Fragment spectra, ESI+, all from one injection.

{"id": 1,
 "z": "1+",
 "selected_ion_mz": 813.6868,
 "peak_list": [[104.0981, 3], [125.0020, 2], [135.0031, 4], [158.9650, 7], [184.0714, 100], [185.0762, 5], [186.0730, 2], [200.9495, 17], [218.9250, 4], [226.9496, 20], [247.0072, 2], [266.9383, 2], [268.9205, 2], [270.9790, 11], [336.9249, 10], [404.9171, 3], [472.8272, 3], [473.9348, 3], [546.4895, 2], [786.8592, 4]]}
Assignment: Fragments are those of a sphingomyelin. Mass fits SM 42:2;O2, C47H93N2O6P, as [M+H]+. Elutes at 9.1 min.

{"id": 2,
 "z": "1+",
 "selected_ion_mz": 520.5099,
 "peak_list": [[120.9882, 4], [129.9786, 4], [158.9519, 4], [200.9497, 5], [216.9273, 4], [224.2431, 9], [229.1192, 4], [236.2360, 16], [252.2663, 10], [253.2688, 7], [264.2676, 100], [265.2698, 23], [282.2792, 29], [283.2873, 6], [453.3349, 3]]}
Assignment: ceramide; Cer 18:1;O2/16:0; C34H67NO3; [M+H-H2O]+. Double-bond positions are not determined. Elutes at 9.4 min.
Fragment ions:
  236.2360: C16H30N+
  252.2663: C17H34N+
  264.2676: C18H34N+
  282.2792: C18H36NO+

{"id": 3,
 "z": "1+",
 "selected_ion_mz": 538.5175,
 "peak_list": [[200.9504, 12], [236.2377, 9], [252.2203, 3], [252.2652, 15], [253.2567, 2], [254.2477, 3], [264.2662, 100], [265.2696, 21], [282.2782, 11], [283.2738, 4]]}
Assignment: Level 3: Cer 18:1;O2/16:0 | C34H67NO3 | [M+H]+. Elutes at 9.4 min.
Fragment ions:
  236.2377: C16H30N+
  264.2662: C18H34N+
  282.2782: C18H36NO+

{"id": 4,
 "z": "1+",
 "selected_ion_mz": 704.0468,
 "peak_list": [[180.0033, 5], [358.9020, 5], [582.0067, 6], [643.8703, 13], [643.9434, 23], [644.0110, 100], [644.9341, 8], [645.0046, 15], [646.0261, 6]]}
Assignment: Level 4: C18H20F3N3O23 | [M+H]+. Elutes at 13.1 min.
Fragment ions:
  358.9020: C3FO19+
  644.0110: C15H16F2N3O23+ (loss of C3H5F)
  645.0046: C17H16F3O23+ (loss of CH5N3)
  646.0261: C15H18F2N3O23+ (loss of C3H3F)

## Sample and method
Source given for the study: animalia
Acquired on: maXis
Preparation in this study: Bile extracts, positive mode LC-MS/MS on a Bruker maXis instrument.
Material: bile
Method: positive mode LC-MS/MS, maXis
Project: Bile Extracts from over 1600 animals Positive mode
